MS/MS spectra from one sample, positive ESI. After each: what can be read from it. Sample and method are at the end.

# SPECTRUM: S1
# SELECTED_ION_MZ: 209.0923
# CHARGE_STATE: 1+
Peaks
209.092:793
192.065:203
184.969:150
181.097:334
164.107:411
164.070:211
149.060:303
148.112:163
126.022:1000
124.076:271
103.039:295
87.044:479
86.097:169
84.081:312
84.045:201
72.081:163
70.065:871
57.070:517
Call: Tentative composition C10H13N2O3+. (p = 0.84). tR 0.6 min.
Fragment ions: m/z 209.092 C10H13N2O3+ precursor | m/z 192.065 C10H10NO3+ | m/z 181.097 C9H13N2O2+ | m/z 164.070 C9H10NO2+ | m/z 149.060 C9H9O2+ | m/z 124.076 C7H10NO+ | m/z 103.039 C4H7O3+ | m/z 87.044 C4H7O2+ | m/z 84.081 C5H10N+ | m/z 84.045 C4H6NO+ | m/z 72.081 C4H10N+ | m/z 70.065 C4H8N+ | m/z 57.070 C4H9+

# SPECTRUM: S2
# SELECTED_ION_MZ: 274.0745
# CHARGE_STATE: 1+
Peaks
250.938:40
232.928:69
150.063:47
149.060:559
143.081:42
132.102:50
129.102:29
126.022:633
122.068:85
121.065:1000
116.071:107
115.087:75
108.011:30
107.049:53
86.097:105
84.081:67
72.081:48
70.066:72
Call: C11H16NO5S+; most likely C11H15NO5S as [M+H]+. No structure assigned. Class: Fatty Acyls. (p = 1.00). tR 1.0 min.
Structure candidates for C11H15NO5S [M+H]+, most likely first: O=C(CCc1cccc(O)c1)NCCS(=O)(=O)O (in silico) (0.19) | not listed (0.81)
Fragment ions: m/z 149.060 C9H9O2+ | m/z 126.022 C2H8NO3S+ | m/z 121.065 C8H9O+ | m/z 116.071 C5H10NO2+ | m/z 107.049 C7H7O+ | m/z 86.097 C5H12N+ | m/z 84.081 C5H10N+ | m/z 72.081 C4H10N+ | m/z 70.066 C4H8N+

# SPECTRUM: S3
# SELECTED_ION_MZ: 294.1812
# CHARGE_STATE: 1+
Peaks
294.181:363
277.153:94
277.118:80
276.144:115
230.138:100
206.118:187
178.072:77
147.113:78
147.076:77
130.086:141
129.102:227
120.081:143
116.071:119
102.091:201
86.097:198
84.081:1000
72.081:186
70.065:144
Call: The ion is C15H24N3O3+. (p = 0.99). tR 0.5 min.
Fragment ions: m/z 294.181 C15H24N3O3+ precursor | m/z 277.153 C15H21N2O3+ | m/z 206.118 C12H16NO2+ | m/z 147.113 C6H15N2O2+ | m/z 147.076 C5H11N2O3+ | m/z 130.086 C6H12NO2+ | m/z 129.102 C6H13N2O+ | m/z 120.081 C8H10N+ | m/z 116.071 C5H10NO2+ | m/z 102.091 C5H12NO+ | m/z 86.097 C5H12N+ | m/z 84.081 C5H10N+ | m/z 72.081 C4H10N+ | m/z 70.065 C4H8N+

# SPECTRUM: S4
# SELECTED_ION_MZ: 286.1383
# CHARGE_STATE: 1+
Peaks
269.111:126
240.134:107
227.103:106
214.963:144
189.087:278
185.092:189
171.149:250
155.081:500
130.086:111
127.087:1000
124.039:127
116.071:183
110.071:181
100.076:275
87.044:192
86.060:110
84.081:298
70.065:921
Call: C12H20N3O5+; most likely C12H19N3O5 as [M+H]+. No structure assigned. (p = 0.95). tR 0.3 min.
Structure candidates for C12H19N3O5 [M+H]+, most likely first: Glycyl-prolyl-hydroxyproline, NCC(=O)N1CCCC1C(=O)N1CC(O)CC1C(=O)O (0.39) | Gly-Pro-Hyp, NCC(=O)N1CCCC1C(=O)N1CCC(O)C1C(=O)O (0.07) | O=C(NCC(=O)N1CC(O)CC1C(=O)O)C1CCCN1 (in silico) (0.03) | not listed (0.51)
Fragment ions: m/z 269.111 C12H17N2O5+ | m/z 240.134 C11H18N3O3+ | m/z 227.103 C10H15N2O4+ | m/z 189.087 C7H13N2O4+ | m/z 185.092 C8H13N2O3+ | m/z 171.149 C9H19N2O+ | m/z 155.081 C7H11N2O2+ | m/z 130.086 C6H12NO2+ | m/z 127.087 C6H11N2O+ | m/z 124.039 C6H6NO2+ | m/z 116.071 C5H10NO2+ | m/z 110.071 C5H8N3+ | m/z 100.076 C5H10NO+ | m/z 87.044 C4H7O2+ | m/z 86.060 C4H8NO+ | m/z 84.081 C5H10N+ | m/z 70.065 C4H8N+

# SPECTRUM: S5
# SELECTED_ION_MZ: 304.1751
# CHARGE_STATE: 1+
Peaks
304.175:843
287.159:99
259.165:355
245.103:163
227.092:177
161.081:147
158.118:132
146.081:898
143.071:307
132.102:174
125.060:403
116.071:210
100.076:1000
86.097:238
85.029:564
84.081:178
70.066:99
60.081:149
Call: acylcarnitine; CAR 7:1;O2; C14H25NO6; [M+H]+. tR 1.2 min.
Fragment ions: m/z 304.175 C14H26NO6+ precursor | m/z 245.103 C11H17O6+ | m/z 227.092 C11H15O5+ | m/z 161.081 C7H13O4+ | m/z 158.118 C8H16NO2+ | m/z 146.081 C6H12NO3+ | m/z 143.071 C7H11O3+ | m/z 132.102 C6H14NO2+ | m/z 125.060 C7H9O2+ | m/z 116.071 C5H10NO2+ | m/z 100.076 C5H10NO+ | m/z 86.097 C5H12N+ | m/z 85.029 C4H5O2+ | m/z 84.081 C5H10N+ | m/z 70.066 C4H8N+ | m/z 60.081 C3H10N+

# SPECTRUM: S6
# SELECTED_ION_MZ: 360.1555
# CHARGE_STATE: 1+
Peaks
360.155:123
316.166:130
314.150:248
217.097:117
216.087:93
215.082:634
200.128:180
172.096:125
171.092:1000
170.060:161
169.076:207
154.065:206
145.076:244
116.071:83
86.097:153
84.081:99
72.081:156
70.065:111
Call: C18H22N3O5+; most likely C18H21N3O5 as [M+H]+. No structure assigned. (p = 0.92). tR 1.5 min.
Structure candidates for C18H21N3O5 [M+H]+, most likely first: CC(C)C(NC(=O)C1Cc2c([nH]c3ccccc23)C(C(=O)O)N1)C(=O)O (in silico) (0.10) | not listed (0.90)
Fragment ions: m/z 360.155 C18H22N3O5+ precursor | m/z 316.166 C17H22N3O3+ | m/z 314.150 C17H20N3O3+ | m/z 217.097 C12H13N2O2+ | m/z 215.082 C12H11N2O2+ | m/z 200.128 C10H18NO3+ | m/z 171.092 C11H11N2+ | m/z 170.060 C11H8NO+ | m/z 169.076 C11H9N2+ | m/z 154.065 C11H8N+ | m/z 145.076 C9H9N2+ | m/z 116.071 C5H10NO2+ | m/z 86.097 C5H12N+ | m/z 84.081 C5H10N+ | m/z 72.081 C4H10N+ | m/z 70.065 C4H8N+

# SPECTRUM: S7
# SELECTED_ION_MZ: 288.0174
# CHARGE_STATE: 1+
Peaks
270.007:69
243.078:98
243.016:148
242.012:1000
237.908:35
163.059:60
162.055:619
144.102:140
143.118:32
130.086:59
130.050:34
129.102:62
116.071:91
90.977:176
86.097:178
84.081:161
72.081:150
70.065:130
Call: C10H10NO7S+; most likely C10H9NO7S as [M+H]+. No structure assigned. (p = 0.94). tR 1.1 min.
Structure candidates for C10H9NO7S [M+H]+, most likely first: O=C(O)CC1C(=O)Nc2ccc(OS(=O)(=O)O)cc21 (in silico) (0.11) | not listed (0.89)
Fragment ions: m/z 270.007 C10H8NO6S+ | m/z 242.012 C9H8NO5S+ | m/z 162.055 C9H8NO2+

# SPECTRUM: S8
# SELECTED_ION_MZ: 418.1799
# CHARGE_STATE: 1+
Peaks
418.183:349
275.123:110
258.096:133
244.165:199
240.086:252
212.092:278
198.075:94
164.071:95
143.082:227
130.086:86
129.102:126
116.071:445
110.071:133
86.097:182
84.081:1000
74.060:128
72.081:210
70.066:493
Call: C17H28N3O9+; most likely C17H27N3O9 as [M+H]+. No structure assigned. Class: Carboxylic acids and derivatives. (p = 0.93). tR 0.5 min.
Fragment ions: m/z 418.183 C17H28N3O9+ precursor | m/z 275.123 C11H19N2O6+ | m/z 258.096 C11H16NO6+ | m/z 244.165 C11H22N3O3+ | m/z 240.086 C11H14NO5+ | m/z 212.092 C10H14NO4+ | m/z 198.075 C9H12NO4+ | m/z 164.071 C9H10NO2+ | m/z 143.082 C6H11N2O2+ | m/z 130.086 C6H12NO2+ | m/z 129.102 C6H13N2O+ | m/z 116.071 C5H10NO2+ | m/z 110.071 C5H8N3+ | m/z 86.097 C5H12N+ | m/z 84.081 C5H10N+ | m/z 74.060 C3H8NO+ | m/z 72.081 C4H10N+ | m/z 70.066 C4H8N+

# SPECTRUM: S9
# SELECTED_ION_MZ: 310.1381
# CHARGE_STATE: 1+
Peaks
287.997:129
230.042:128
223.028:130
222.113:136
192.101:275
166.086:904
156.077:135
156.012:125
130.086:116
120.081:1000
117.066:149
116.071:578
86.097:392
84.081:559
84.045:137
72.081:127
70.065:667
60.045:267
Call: C14H20N3O5+; most likely C14H19N3O5 as [M+H]+. No structure assigned. (p = 0.94). tR 1.2 min.
Structure candidates for C14H19N3O5 [M+H]+, most likely first: Ser-Gly-Phe, NC(CO)C(=O)NCC(=O)NC(Cc1ccccc1)C(=O)O (0.10) | not listed (0.90)
Fragment ions: m/z 222.113 C12H16NO3+ | m/z 192.101 C11H14NO2+ | m/z 166.086 C9H12NO2+ | m/z 156.077 C6H10N3O2+ | m/z 130.086 C6H12NO2+ | m/z 120.081 C8H10N+ | m/z 117.066 C4H9N2O2+ | m/z 116.071 C5H10NO2+ | m/z 86.097 C5H12N+ | m/z 84.081 C5H10N+ | m/z 84.045 C4H6NO+ | m/z 72.081 C4H10N+ | m/z 70.065 C4H8N+ | m/z 60.045 C2H6NO+

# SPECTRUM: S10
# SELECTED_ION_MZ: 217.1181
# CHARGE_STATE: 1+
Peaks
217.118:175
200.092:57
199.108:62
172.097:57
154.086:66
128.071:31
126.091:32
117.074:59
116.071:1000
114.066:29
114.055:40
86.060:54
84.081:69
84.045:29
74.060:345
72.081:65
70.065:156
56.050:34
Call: Level 2: H-thr-pro-oh | C9H16N2O4 | [M+H]+ | CC(O)C(N)C(=O)N1CCCC1C(=O)O. (Organic acids and derivatives / Carboxylic acids and derivatives). tR 0.4 min.
Fragment ions: m/z 217.118 C9H17N2O4+ precursor | m/z 199.108 C9H15N2O3+ | m/z 172.097 C8H14NO3+ | m/z 154.086 C8H12NO2+ | m/z 128.071 C6H10NO2+ | m/z 126.091 C7H12NO+ | m/z 116.071 C5H10NO2+ (piece *N1CCCC1C(=O)O) | m/z 114.055 C5H8NO2+ (piece *N1CCCC1C(=O)O) | m/z 84.081 C5H10N+ | m/z 84.045 C4H6NO+ | m/z 74.060 C3H8NO+ | m/z 72.081 C4H10N+ | m/z 70.065 C4H8N+ pyrrolinium (proline/pyrrolidine immonium) | m/z 56.050 C3H6N+

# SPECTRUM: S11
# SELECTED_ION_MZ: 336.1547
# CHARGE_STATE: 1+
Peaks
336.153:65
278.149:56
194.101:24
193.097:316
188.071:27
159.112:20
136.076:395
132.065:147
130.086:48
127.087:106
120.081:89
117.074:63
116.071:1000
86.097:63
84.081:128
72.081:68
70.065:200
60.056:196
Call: C16H22N3O5+; most likely C16H21N3O5 as [M+H]+. No structure assigned. Class: Carboxylic acids and derivatives. (p = 0.96). tR 1.0 min.
Structure candidates for C16H21N3O5 [M+H]+, most likely first: Gly-Tyr-Pro, NCC(=O)NC(Cc1ccc(O)cc1)C(=O)N1CCCC1C(=O)O (0.48) | not listed (0.52)
Fragment ions: m/z 336.153 C16H22N3O5+ precursor | m/z 278.149 C14H20N3O3+ | m/z 193.097 C10H13N2O2+ | m/z 136.076 C8H10NO+ | m/z 132.065 C5H10NO3+ | m/z 130.086 C6H12NO2+ | m/z 127.087 C6H11N2O+ | m/z 120.081 C8H10N+ | m/z 116.071 C5H10NO2+ | m/z 86.097 C5H12N+ | m/z 84.081 C5H10N+ | m/z 72.081 C4H10N+ | m/z 70.065 C4H8N+

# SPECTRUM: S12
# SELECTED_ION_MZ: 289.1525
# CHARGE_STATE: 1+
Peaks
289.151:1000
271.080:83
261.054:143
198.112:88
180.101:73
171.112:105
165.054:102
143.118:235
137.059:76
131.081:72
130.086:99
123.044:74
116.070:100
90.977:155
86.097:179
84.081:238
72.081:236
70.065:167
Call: C14H22N2NaO3+; most likely C14H22N2O3 as [M+Na]+. No structure assigned. Class: Phenols. This ion alone may not settle the call. (p = 0.90). tR 1.0 min.
Fragment ions: m/z 289.151 C14H22N2NaO3+ precursor | m/z 198.112 C10H16NO3+ | m/z 180.101 C10H14NO2+ | m/z 171.112 C8H15N2O2+ | m/z 165.054 C9H9O3+ | m/z 143.118 C7H15N2O+ | m/z 137.059 C8H9O2+ | m/z 131.081 C5H11N2O2+ | m/z 130.086 C6H12NO2+ | m/z 123.044 C7H7O2+ | m/z 116.070 C5H10NO2+ | m/z 86.097 C5H12N+ | m/z 84.081 C5H10N+ | m/z 72.081 C4H10N+ | m/z 70.065 C4H8N+

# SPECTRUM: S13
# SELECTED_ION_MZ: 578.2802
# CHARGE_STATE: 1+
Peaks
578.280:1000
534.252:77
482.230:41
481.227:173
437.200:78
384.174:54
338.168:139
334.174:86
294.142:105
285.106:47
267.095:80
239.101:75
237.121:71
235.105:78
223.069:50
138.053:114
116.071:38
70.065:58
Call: C25H41N5NaO9+; most likely C25H41N5O9 as [M+Na]+. No structure assigned. (p = 0.94). tR 1.9 min.
Fragment ions: m/z 578.280 C25H41N5NaO9+ precursor | m/z 239.101 C9H16N2NaO4+ | m/z 223.069 C8H12N2NaO4+ | m/z 138.053 C5H9NNaO2+ | m/z 116.071 C5H10NO2+ | m/z 70.065 C4H8N+

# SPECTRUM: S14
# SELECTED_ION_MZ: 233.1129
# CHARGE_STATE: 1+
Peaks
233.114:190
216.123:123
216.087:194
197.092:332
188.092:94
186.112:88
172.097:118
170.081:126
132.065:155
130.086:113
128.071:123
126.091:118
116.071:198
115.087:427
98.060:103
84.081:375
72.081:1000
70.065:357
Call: C9H17N2O5+; most likely C9H16N2O5 as [M+H]+. No structure assigned. (p = 0.95). tR 0.3 min.
Structure candidates for C9H16N2O5 [M+H]+, most likely first: H-val-asp-oh, CC(C)C(N)C(=O)NC(CC(=O)O)C(=O)O (0.18) | not listed (0.82)
Fragment ions: m/z 233.114 C9H17N2O5+ precursor | m/z 216.087 C9H14NO5+ | m/z 197.092 C9H13N2O3+ | m/z 188.092 C8H14NO4+ | m/z 172.097 C8H14NO3+ | m/z 170.081 C8H12NO3+ | m/z 132.065 C5H10NO3+ | m/z 130.086 C6H12NO2+ | m/z 128.071 C6H10NO2+ | m/z 126.091 C7H12NO+ | m/z 116.071 C5H10NO2+ | m/z 115.087 C5H11N2O+ | m/z 98.060 C5H8NO+ | m/z 84.081 C5H10N+ | m/z 72.081 C4H10N+ | m/z 70.065 C4H8N+

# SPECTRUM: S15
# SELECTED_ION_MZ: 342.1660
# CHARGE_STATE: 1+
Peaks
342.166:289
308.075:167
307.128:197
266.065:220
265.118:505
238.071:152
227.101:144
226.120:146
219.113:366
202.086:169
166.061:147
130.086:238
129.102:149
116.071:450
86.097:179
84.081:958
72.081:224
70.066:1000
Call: C15H24N3O6+; most likely C15H23N3O6 as [M+H]+. No structure assigned. (p = 0.97). tR 0.5 min.
Structure candidates for C15H23N3O6 [M+H]+, most likely first: Glu-Pro-Pro, NC(CCC(=O)O)C(=O)N1CCCC1C(=O)N1CCCC1C(=O)O (0.10) | not listed (0.90)
Fragment ions: m/z 342.166 C15H24N3O6+ precursor | m/z 307.128 C15H19N2O5+ | m/z 265.118 C13H17N2O4+ | m/z 238.071 C11H12NO5+ | m/z 227.101 C10H15N2O4+ | m/z 219.113 C12H15N2O2+ | m/z 202.086 C12H12NO2+ | m/z 166.061 C7H8N3O2+ | m/z 130.086 C6H12NO2+ | m/z 129.102 C6H13N2O+ | m/z 116.071 C5H10NO2+ | m/z 86.097 C5H12N+ | m/z 84.081 C5H10N+ | m/z 72.081 C4H10N+ | m/z 70.066 C4H8N+

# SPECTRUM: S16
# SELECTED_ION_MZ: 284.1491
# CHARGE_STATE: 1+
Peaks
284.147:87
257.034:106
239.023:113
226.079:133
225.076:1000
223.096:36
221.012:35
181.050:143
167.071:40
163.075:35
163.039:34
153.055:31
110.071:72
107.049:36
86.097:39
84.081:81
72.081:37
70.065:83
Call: C14H22NO5+; most likely C14H22NO5 as [M]+. No structure assigned. (p = 0.93). tR 1.3 min.
Structure candidates for C14H22NO5 [M]+, most likely first: COc1cc(C(=O)OCC[N+](C)(C)C)cc(OC)c1O (in silico) (0.21) | not listed (0.79)
Fragment ions: m/z 284.147 C14H22NO5+ precursor | m/z 225.076 C11H13O5+ | m/z 181.050 C9H9O4+ | m/z 167.071 C9H11O3+ | m/z 84.081 C5H10N+ | m/z 70.065 C4H8N+

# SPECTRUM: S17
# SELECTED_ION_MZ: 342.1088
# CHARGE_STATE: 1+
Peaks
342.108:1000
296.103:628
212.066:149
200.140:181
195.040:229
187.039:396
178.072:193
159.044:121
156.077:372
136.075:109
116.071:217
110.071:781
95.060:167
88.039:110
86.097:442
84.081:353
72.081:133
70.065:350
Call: C17H16N3O5+; most likely C17H15N3O5 as [M+H]+. No structure assigned. (p = 0.72). tR 1.5 min.
Fragment ions: m/z 342.108 C17H16N3O5+ precursor | m/z 296.103 C16H14N3O3+ | m/z 212.066 C8H10N3O4+ | m/z 195.040 C8H7N2O4+ | m/z 187.039 C11H7O3+ | m/z 159.044 C10H7O2+ | m/z 156.077 C6H10N3O2+ | m/z 136.075 C8H10NO+ | m/z 116.071 C5H10NO2+ | m/z 110.071 C5H8N3+ | m/z 95.060 C5H7N2+ | m/z 88.039 C3H6NO2+ | m/z 84.081 C5H10N+ | m/z 70.065 C4H8N+

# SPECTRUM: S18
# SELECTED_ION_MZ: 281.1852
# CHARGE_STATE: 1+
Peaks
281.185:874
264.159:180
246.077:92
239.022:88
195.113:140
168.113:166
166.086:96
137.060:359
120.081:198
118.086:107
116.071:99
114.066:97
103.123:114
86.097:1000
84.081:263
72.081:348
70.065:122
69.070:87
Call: C15H25N2O3+; most likely C15H24N2O3 as [M+H]+. No structure assigned. (p = 0.93). tR 1.3 min.
Structure candidates for C15H24N2O3 [M+H]+, most likely first: COc1cc(CCC(=O)NCCCCCN)ccc1O (in silico) (0.19) | not listed (0.81)
Fragment ions: m/z 281.185 C15H25N2O3+ precursor | m/z 264.159 C15H22NO3+ | m/z 195.113 C10H15N2O2+ | m/z 166.086 C9H12NO2+ | m/z 137.060 C8H9O2+ | m/z 120.081 C8H10N+ | m/z 118.086 C5H12NO2+ | m/z 116.071 C5H10NO2+ | m/z 103.123 C5H15N2+ | m/z 86.097 C5H12N+ | m/z 84.081 C5H10N+ | m/z 72.081 C4H10N+ | m/z 70.065 C4H8N+ | m/z 69.070 C5H9+

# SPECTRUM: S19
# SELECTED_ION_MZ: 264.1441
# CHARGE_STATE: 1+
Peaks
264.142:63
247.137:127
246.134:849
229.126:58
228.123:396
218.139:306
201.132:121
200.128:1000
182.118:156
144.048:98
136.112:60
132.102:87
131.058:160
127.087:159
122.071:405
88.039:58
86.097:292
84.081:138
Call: C11H22NO6+; most likely C11H21NO6 as [M+H]+. No structure assigned. Class: Carboxylic acids and derivatives. (p = 0.98). tR 0.4 min.
Structure candidates for C11H21NO6 [M+H]+, most likely first: CC(C)CC(NCC(=O)C(O)C(O)CO)C(=O)O (0.19) | CC(C)CC(NCC1(O)OCC(O)C1O)C(=O)O (in silico) (0.06) | not listed (0.75)
Fragment ions: m/z 264.142 C11H22NO6+ precursor | m/z 246.134 C11H20NO5+ | m/z 228.123 C11H18NO4+ | m/z 218.139 C10H20NO4+ | m/z 200.128 C10H18NO3+ | m/z 182.118 C10H16NO2+ | m/z 136.112 C9H14N+ | m/z 132.102 C6H14NO2+ | m/z 88.039 C3H6NO2+ | m/z 86.097 C5H12N+ | m/z 84.081 C5H10N+

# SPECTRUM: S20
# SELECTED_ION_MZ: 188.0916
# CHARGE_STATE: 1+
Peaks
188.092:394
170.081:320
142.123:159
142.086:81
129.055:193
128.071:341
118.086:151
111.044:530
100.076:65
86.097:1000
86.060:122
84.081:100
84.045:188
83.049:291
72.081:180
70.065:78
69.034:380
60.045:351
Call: The ion is C8H14NO4+. (p = 0.99). tR 0.4 min.
Fragment ions: m/z 188.092 C8H14NO4+ precursor | m/z 170.081 C8H12NO3+ | m/z 142.086 C7H12NO2+ | m/z 129.055 C6H9O3+ | m/z 128.071 C6H10NO2+ | m/z 118.086 C5H12NO2+ | m/z 111.044 C6H7O2+ | m/z 100.076 C5H10NO+ | m/z 86.097 C5H12N+ | m/z 86.060 C4H8NO+ | m/z 84.081 C5H10N+ | m/z 84.045 C4H6NO+ | m/z 83.049 C5H7O+ | m/z 72.081 C4H10N+ | m/z 70.065 C4H8N+ | m/z 69.034 C4H5O+ | m/z 60.045 C2H6NO+

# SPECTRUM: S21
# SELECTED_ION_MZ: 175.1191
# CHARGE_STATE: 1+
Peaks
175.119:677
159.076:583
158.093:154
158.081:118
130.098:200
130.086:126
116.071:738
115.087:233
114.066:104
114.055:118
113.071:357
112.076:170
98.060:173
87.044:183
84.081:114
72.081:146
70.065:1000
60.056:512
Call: The ion is C6H15N4O2+. Class: Carboxylic acids and derivatives. (p = 1.00). tR 0.3 min.
Fragment ions: m/z 175.119 C6H15N4O2+ precursor | m/z 158.093 C6H12N3O2+ | m/z 130.098 C5H12N3O+ | m/z 116.071 C5H10NO2+ | m/z 115.087 C5H11N2O+ | m/z 114.066 C4H8N3O+ | m/z 114.055 C5H8NO2+ | m/z 113.071 C5H9N2O+ | m/z 98.060 C5H8NO+ | m/z 87.044 C4H7O2+ | m/z 84.081 C5H10N+ | m/z 72.081 C4H10N+ | m/z 70.065 C4H8N+

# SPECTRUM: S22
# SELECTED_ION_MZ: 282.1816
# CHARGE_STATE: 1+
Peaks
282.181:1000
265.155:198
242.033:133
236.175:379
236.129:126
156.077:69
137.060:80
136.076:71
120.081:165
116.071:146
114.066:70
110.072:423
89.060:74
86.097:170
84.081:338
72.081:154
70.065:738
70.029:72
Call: C14H24N3O3+; most likely C14H23N3O3 as [M+H]+. No structure assigned. Class: Carboxylic acids and derivatives. (p = 0.83). tR 0.8 min.
Structure candidates for C14H23N3O3 [M+H]+, most likely first: His-C8:0, CCCCCCCC(=O)NC(Cc1ncc[nH]1)C(=O)O (0.15) | 3-(1H-imidazol-5-yl)-2-(octanoylamino)propanoic acid, CCCCCCCC(=O)NC(Cc1cnc[nH]1)C(=O)O (0.05) | not listed (0.80)
Fragment ions: m/z 282.181 C14H24N3O3+ precursor | m/z 265.155 C14H21N2O3+ | m/z 236.175 C13H22N3O+ | m/z 236.129 C13H18NO3+ | m/z 156.077 C6H10N3O2+ | m/z 137.060 C8H9O2+ | m/z 136.076 C8H10NO+ | m/z 120.081 C8H10N+ | m/z 116.071 C5H10NO2+ | m/z 114.066 C4H8N3O+ | m/z 110.072 C5H8N3+ | m/z 86.097 C5H12N+ | m/z 84.081 C5H10N+ | m/z 72.081 C4H10N+ | m/z 70.065 C4H8N+ | m/z 70.029 C3H4NO+

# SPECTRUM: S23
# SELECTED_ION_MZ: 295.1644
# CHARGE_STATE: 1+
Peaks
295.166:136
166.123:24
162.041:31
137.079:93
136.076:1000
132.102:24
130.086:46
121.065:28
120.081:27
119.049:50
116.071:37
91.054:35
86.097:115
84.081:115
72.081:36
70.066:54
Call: Putatively H-Tyr-Leu-OH (C15H22N2O4, [M+H]+): CC(C)CC(NC(=O)C(N)Cc1ccc(O)cc1)C(=O)O The spectrum does not separate it from H-Tyr-Ile-OH (CCC(C)C(NC(=O)C(N)Cc1ccc(O)cc1)C(=O)O). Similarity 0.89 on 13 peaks. tR 1.7 min.
Fragment ions: m/z 295.166 C15H23N2O4+ precursor | m/z 136.076 C8H10NO+ | m/z 132.102 C6H14NO2+ | m/z 130.086 C6H12NO2+ | m/z 121.065 C8H9O+ | m/z 120.081 C8H10N+ | m/z 119.049 C8H7O+ | m/z 91.054 C7H7+ | m/z 86.097 C5H12N+ | m/z 84.081 C5H10N+ | m/z 72.081 C4H10N+ | m/z 70.066 C4H8N+

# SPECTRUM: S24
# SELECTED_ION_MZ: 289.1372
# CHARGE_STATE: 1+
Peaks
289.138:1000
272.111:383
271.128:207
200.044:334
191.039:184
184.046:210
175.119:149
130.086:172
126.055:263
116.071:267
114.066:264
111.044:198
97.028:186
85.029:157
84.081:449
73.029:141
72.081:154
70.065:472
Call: The ion is C12H21N2O6+. (p = 0.93). tR 0.3 min.
Fragment ions: m/z 289.138 C12H21N2O6+ precursor | m/z 271.128 C12H19N2O5+ | m/z 200.044 C7H8N2O5+• | m/z 130.086 C6H12NO2+ | m/z 126.055 C6H8NO2+ | m/z 116.071 C5H10NO2+ | m/z 111.044 C6H7O2+ | m/z 97.028 C5H5O2+ | m/z 85.029 C4H5O2+ | m/z 84.081 C5H10N+ | m/z 73.029 C3H5O2+ | m/z 72.081 C4H10N+ | m/z 70.065 C4H8N+

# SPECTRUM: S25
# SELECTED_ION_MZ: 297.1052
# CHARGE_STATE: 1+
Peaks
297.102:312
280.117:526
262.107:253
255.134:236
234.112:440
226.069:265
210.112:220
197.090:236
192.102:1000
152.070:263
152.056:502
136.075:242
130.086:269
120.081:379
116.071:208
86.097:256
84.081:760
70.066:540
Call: C13H17N2O6+; most likely C13H16N2O6 as [M+H]+. No structure assigned. (p = 0.92). tR 0.5 min.
Structure candidates for C13H16N2O6 [M+H]+, most likely first: Aspartyltyrosine, NC(CC(=O)O)C(=O)NC(Cc1ccc(O)cc1)C(=O)O (0.28) | not listed (0.72)
Fragment ions: m/z 210.112 C11H16NO3+ | m/z 192.102 C11H14NO2+ | m/z 152.070 C8H10NO2+ | m/z 152.056 C4H10NO5+ | m/z 136.075 C8H10NO+ | m/z 130.086 C6H12NO2+ | m/z 120.081 C8H10N+ | m/z 116.071 C5H10NO2+ | m/z 86.097 C5H12N+ | m/z 84.081 C5H10N+ | m/z 70.066 C4H8N+

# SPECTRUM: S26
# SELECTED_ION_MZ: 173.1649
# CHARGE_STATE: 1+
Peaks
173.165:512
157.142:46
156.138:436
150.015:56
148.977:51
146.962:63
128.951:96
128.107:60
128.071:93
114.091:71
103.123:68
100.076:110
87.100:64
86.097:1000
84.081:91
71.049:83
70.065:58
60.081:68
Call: C9H21N2O+; most likely C9H20N2O as [M+H]+. No structure assigned. (p = 0.95). tR 0.5 min.
Fragment ions: m/z 173.165 C9H21N2O+ precursor | m/z 156.138 C9H18NO+ | m/z 128.107 C7H14NO+ | m/z 114.091 C6H12NO+ | m/z 103.123 C5H15N2+ | m/z 100.076 C5H10NO+ | m/z 86.097 C5H12N+ | m/z 84.081 C5H10N+ | m/z 71.049 C4H7O+ | m/z 70.065 C4H8N+ | m/z 60.081 C3H10N+

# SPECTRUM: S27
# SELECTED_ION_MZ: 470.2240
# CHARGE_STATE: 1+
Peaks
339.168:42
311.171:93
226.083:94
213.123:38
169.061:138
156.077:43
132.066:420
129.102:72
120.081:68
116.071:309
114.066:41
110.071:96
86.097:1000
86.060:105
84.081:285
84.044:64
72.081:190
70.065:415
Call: C20H32N5O8+; most likely C20H31N5O8 as [M+H]+. No structure assigned. (p = 0.93). tR 1.9 min.
Structure candidates for C20H31N5O8 [M+H]+, most likely first: CC(C)CC(NC(=O)CNC(=O)CNC(=O)C1CCC(=O)N1)C(=O)N1CC(O)CC1C(=O)O (in silico) (0.14) | not listed (0.86)
Fragment ions: m/z 226.083 C9H12N3O4+ | m/z 169.061 C7H9N2O3+ | m/z 156.077 C6H10N3O2+ | m/z 132.066 C5H10NO3+ | m/z 129.102 C6H13N2O+ | m/z 120.081 C8H10N+ | m/z 116.071 C5H10NO2+ | m/z 114.066 C4H8N3O+ | m/z 110.071 C5H8N3+ | m/z 86.097 C5H12N+ | m/z 86.060 C4H8NO+ | m/z 84.081 C5H10N+ | m/z 84.044 C4H6NO+ | m/z 72.081 C4H10N+ | m/z 70.065 C4H8N+

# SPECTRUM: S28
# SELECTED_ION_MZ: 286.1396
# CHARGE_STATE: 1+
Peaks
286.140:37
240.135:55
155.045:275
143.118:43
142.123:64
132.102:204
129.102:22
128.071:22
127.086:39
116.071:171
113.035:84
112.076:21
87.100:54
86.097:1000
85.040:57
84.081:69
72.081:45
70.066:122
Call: C12H20N3O5+; most likely C12H19N3O5 as [M+H]+. No structure assigned. Class: Carboxylic acids and derivatives. (p = 0.90). tR 1.5 min.
Structure candidates for C12H19N3O5 [M+H]+, most likely first: CC(C)CC(NC(=O)CCC1NC(=O)NC1=O)C(=O)O (0.26) | not listed (0.74)
Fragment ions: m/z 286.140 C12H20N3O5+ precursor | m/z 240.135 C11H18N3O3+ | m/z 155.045 C6H7N2O3+ | m/z 143.118 C7H15N2O+ | m/z 142.123 C8H16NO+ | m/z 132.102 C6H14NO2+ | m/z 116.071 C5H10NO2+ | m/z 113.035 C4H5N2O2+ | m/z 86.097 C5H12N+ | m/z 85.040 C3H5N2O+ | m/z 84.081 C5H10N+ | m/z 72.081 C4H10N+ | m/z 70.066 C4H8N+

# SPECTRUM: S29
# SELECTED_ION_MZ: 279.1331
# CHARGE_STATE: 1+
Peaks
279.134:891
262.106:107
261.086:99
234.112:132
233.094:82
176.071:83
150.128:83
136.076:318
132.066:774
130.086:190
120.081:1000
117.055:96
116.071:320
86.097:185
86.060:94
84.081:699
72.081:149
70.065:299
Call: C14H19N2O4+; most likely C14H18N2O4 as [M+H]+. No structure assigned. Class: Carboxylic acids and derivatives. (p = 0.96). tR 0.6 min.
Structure candidates for C14H18N2O4 [M+H]+, most likely first: NC(Cc1ccccc1)C(=O)N1CC(O)CC1C(=O)O (0.39) | not listed (0.61)
Fragment ions: m/z 279.134 C14H19N2O4+ precursor | m/z 262.106 C14H16NO4+ | m/z 234.112 C13H16NO3+ | m/z 176.071 C10H10NO2+ | m/z 150.128 C10H16N+ | m/z 136.076 C8H10NO+ | m/z 132.066 C5H10NO3+ | m/z 130.086 C6H12NO2+ | m/z 120.081 C8H10N+ | m/z 117.055 C5H9O3+ | m/z 116.071 C5H10NO2+ | m/z 86.097 C5H12N+ | m/z 86.060 C4H8NO+ | m/z 84.081 C5H10N+ | m/z 72.081 C4H10N+ | m/z 70.065 C4H8N+

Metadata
Organism: Mus musculus
MS platform: Q Exactive
Preparation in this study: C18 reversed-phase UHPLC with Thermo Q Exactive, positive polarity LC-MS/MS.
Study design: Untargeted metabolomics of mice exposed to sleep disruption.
Strain: C57BL/6N
Method: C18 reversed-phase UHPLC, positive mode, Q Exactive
Treatment: sleep disruption (group not specified)
Dataset: ONR MouseStudy
MassIVE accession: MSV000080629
